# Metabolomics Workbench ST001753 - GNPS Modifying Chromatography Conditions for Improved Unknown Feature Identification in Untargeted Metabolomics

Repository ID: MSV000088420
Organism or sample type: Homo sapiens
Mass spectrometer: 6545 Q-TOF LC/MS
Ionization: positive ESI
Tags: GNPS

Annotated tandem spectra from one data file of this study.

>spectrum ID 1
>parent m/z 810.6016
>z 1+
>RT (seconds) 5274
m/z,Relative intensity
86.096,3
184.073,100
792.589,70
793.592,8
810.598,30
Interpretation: Lipid: PC 38:4 (C46H84NO8P, [M+H]+).
Peak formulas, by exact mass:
  184.073 C5H15NO4P+
  792.589 C46H83NO7P+ (H2O lost)
  810.598 precursor

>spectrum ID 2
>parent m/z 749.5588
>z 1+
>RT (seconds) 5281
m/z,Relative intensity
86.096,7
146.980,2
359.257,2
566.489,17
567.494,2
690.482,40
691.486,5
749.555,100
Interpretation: Lipid SM 36:3;O2 (C41H79N2O6P, [M+Na]+); chains and positions are not fixed. Confidence 0.97.
Peak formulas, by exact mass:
  86.096 C5H12N+
  690.482 C38H70NNaO6P+ (C3H9N lost)
  749.555 precursor

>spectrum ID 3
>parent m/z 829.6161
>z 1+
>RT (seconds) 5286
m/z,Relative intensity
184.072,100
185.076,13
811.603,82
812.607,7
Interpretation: No confident match or formula.

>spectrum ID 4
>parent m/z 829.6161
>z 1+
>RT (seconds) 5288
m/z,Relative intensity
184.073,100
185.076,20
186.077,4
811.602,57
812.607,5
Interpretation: No annotation.

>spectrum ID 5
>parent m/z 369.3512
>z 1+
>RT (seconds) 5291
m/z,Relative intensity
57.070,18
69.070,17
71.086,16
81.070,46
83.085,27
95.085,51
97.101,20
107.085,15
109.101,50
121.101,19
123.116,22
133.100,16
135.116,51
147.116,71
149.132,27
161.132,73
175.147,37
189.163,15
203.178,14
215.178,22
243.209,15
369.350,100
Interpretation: Composition C27H45+; not identified further. Likely class: Steroids and steroid derivatives. Confidence 1.00.
Peak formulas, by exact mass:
  57.070 C4H9+
  69.070 C5H9+
  71.086 C5H11+
  81.070 C6H9+
  83.085 C6H11+
  95.085 C7H11+
  97.101 C7H13+
  107.085 C8H11+
  109.101 C8H13+
  121.101 C9H13+
  123.116 C9H15+
  133.100 C10H13+
  135.116 C10H15+
  147.116 C11H15+
  149.132 C11H17+
  161.132 C12H17+
  175.147 C13H19+
  189.163 C14H21+
  203.178 C15H23+
  215.178 C16H23+
  243.209 C18H27+
  369.350 precursor

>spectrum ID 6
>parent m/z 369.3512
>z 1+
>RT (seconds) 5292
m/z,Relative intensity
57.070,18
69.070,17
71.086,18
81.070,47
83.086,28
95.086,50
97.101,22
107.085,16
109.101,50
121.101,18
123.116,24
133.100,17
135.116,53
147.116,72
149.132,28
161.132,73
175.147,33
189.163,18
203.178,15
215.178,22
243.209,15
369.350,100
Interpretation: Composition C27H45+; not identified further. Likely class: Steroids and steroid derivatives. Confidence 1.00.
Peak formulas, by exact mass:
  57.070 C4H9+
  69.070 C5H9+
  71.086 C5H11+
  81.070 C6H9+
  83.086 C6H11+
  95.086 C7H11+
  97.101 C7H13+
  107.085 C8H11+
  109.101 C8H13+
  121.101 C9H13+
  123.116 C9H15+
  133.100 C10H13+
  135.116 C10H15+
  147.116 C11H15+
  149.132 C11H17+
  161.132 C12H17+
  175.147 C13H19+
  189.163 C14H21+
  203.178 C15H23+
  215.178 C16H23+
  243.209 C18H27+
  369.350 precursor

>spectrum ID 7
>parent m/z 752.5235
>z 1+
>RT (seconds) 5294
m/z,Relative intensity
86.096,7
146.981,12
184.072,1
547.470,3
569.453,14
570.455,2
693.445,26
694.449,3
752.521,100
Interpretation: Likely formula C40H76NO8P ([M+Na]+, ion C40H76NNaO8P+). Confidence 0.97.
Peak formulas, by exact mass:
  86.096 C5H12N+
  146.981 C2H5NaO4P+
  693.445 C37H67NaO8P+ (C3H9N lost)
  752.521 precursor

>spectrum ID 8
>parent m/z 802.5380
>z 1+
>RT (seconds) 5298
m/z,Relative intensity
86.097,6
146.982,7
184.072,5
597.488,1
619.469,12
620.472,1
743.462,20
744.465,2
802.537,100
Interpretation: Likely formula C44H78NO8P ([M+Na]+, ion C44H78NNaO8P+). Likely class: Glycerophospholipids. Confidence 0.93.
Peak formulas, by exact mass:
  86.097 C5H12N+
  146.982 C2H5NaO4P+
  743.462 C41H69NaO8P+ (C3H9N lost)
  802.537 precursor

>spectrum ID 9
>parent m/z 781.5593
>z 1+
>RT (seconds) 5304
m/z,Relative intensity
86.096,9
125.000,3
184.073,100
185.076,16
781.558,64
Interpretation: Unknown.

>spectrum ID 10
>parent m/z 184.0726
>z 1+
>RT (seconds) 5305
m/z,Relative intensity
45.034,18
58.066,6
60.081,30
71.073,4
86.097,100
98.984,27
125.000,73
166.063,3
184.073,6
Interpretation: Composition C5H15NO4P+; not identified further. Confidence 1.00.
Peak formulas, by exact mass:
  45.034 C2H5O+
  58.066 C3H8N+
  60.081 C3H10N+
  86.097 C5H12N+ (H3PO4 lost)
  98.984 H4O4P+ (C5H11N lost)
  125.000 C2H6O4P+ (C3H9N lost)
  184.073 precursor

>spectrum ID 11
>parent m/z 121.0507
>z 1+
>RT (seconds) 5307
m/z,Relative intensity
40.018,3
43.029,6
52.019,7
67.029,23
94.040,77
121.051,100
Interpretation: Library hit: Purine; C5H4N4; [M+H]+; c1ncc2nc[nH]c2n1.
Peak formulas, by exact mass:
  40.018 C2H2N+ (C3H3N3 lost)
  52.019 C3H2N+ (C2H3N3 lost)
  67.029 C3H3N2+ (C2H2N2 lost)
  94.040 C4H4N3+ (HCN lost)
  121.051 precursor

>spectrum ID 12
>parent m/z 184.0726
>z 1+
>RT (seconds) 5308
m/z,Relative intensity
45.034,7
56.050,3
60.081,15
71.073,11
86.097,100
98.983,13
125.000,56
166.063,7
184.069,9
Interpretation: Composition C5H15NO4P+; not identified further. Confidence 1.00.
Peak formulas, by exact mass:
  45.034 C2H5O+
  60.081 C3H10N+
  86.097 C5H12N+ (H3PO4 lost)
  98.983 H4O4P+ (C5H11N lost)
  125.000 C2H6O4P+ (C3H9N lost)
  166.063 C5H13NO3P+ (H2O lost)

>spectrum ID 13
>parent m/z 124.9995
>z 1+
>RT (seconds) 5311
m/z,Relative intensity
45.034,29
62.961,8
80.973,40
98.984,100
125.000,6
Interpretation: Composition C2H6O4P+; not identified further. May be an in-source fragment. Confidence 0.99.
Peak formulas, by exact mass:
  45.034 C2H5O+ (HPO3 lost)
  80.973 H2O3P+ (C2H4O lost)
  98.984 H4O4P+ (C2H2 lost)
  125.000 precursor

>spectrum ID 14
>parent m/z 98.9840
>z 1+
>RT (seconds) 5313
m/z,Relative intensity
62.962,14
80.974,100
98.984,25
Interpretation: Composition H4O4P+; not identified further. May be an in-source fragment. Confidence 0.93.
Peak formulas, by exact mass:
  80.974 H2O3P+ (H2O lost)
  98.984 precursor

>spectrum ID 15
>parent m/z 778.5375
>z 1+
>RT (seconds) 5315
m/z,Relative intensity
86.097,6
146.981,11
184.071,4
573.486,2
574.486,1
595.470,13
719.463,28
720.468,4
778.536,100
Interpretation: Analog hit: PC 34:1 | [M+Na]+ | delta -4.0313 | -H4. Ion C42H78NNaO8P+, neutral C42H78NO8P. Likely change: four fewer hydrogens (two more double bonds or rings).
Peak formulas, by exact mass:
  86.097 C5H12N+
  146.981 C2H5NaO4P+
  719.463 C39H69NaO8P+ (C3H9N lost)
  778.536 precursor

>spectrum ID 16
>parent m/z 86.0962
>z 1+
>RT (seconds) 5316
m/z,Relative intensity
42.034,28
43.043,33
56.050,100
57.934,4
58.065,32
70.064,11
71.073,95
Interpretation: Composition C5H12N+; not identified further. Confidence 1.00.
Peak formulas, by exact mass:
  42.034 C2H4N+ (C3H8 lost)
  56.050 C3H6N+ (C2H6 lost)
  58.065 C3H8N+ (C2H4 lost)
  70.064 C4H8N+ (CH4 lost)

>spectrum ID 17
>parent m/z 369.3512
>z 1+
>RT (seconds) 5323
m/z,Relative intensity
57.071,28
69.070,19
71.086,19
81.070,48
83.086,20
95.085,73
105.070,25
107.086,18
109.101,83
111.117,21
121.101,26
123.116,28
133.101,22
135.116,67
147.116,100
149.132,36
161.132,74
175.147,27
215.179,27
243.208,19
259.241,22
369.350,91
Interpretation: Composition C27H45+; not identified further. Likely class: Steroids and steroid derivatives. Confidence 1.00.
Peak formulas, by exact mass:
  57.071 C4H9+
  69.070 C5H9+
  71.086 C5H11+
  81.070 C6H9+
  83.086 C6H11+
  95.085 C7H11+
  105.070 C8H9+
  107.086 C8H11+
  109.101 C8H13+
  111.117 C8H15+
  121.101 C9H13+
  123.116 C9H15+
  133.101 C10H13+
  135.116 C10H15+
  147.116 C11H15+
  149.132 C11H17+
  161.132 C12H17+
  175.147 C13H19+
  215.179 C16H23+
  243.208 C18H27+
  259.241 C19H31+
  369.350 precursor

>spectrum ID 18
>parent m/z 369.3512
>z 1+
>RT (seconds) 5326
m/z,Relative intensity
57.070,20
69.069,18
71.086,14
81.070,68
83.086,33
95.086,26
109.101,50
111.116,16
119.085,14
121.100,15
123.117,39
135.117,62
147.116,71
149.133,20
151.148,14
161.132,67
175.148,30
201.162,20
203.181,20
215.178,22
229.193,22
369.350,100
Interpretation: Composition C27H45+; not identified further. Likely class: Steroids and steroid derivatives. Confidence 1.00.
Peak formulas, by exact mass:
  57.070 C4H9+
  69.069 C5H9+
  71.086 C5H11+
  81.070 C6H9+
  83.086 C6H11+
  95.086 C7H11+
  109.101 C8H13+
  111.116 C8H15+
  119.085 C9H11+
  121.100 C9H13+
  123.117 C9H15+
  135.117 C10H15+
  147.116 C11H15+
  149.133 C11H17+
  151.148 C11H19+
  161.132 C12H17+
  175.148 C13H19+
  201.162 C15H21+
  203.181 C15H23+
  215.178 C16H23+
  229.193 C17H25+
  369.350 precursor

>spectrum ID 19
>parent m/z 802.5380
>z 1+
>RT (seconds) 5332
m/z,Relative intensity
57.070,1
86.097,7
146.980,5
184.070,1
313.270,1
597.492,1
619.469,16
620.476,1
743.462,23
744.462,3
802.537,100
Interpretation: Likely formula C44H78NO8P ([M+Na]+, ion C44H78NNaO8P+). Confidence 0.94.
Peak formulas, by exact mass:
  57.070 C4H9+
  86.097 C5H12N+
  743.462 C41H69NaO8P+ (C3H9N lost)
  744.462 C40H68NNaO8P+ (C4H10 lost)
  802.537 precursor

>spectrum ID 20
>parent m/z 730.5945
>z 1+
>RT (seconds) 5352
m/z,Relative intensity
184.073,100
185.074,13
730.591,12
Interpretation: No confident match or formula.

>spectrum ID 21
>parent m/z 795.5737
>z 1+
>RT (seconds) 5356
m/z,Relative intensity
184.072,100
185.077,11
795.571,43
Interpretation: Unassigned.

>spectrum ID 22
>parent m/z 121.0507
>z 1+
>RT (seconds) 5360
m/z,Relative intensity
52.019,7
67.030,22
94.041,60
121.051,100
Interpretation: Purine, C5H4N4, [M+H]+, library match (level 2). SMILES n1c[nH]c2ncncc12.
Peak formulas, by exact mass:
  52.019 C3H2N+ (C2H3N3 lost)
  67.030 C3H3N2+ (C2H2N2 lost)
  94.041 C4H4N3+ (HCN lost)
  121.051 precursor

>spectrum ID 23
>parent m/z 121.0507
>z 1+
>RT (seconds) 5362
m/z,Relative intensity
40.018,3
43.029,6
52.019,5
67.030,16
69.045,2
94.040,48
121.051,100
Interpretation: Level 2: Purine | C5H4N4 | [M+H]+ | c1ncc2nc[nH]c2n1.
Peak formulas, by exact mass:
  40.018 C2H2N+ (C3H3N3 lost)
  52.019 C3H2N+ (C2H3N3 lost)
  67.030 C3H3N2+ (C2H2N2 lost)
  94.040 C4H4N3+ (HCN lost)
  121.051 precursor

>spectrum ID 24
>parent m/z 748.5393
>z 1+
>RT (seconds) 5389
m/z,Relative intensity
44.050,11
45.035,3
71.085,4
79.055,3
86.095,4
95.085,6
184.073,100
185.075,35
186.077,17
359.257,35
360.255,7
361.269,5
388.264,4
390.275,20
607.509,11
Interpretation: Not annotated.

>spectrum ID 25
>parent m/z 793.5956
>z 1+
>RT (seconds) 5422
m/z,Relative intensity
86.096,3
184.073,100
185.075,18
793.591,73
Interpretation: Unknown.
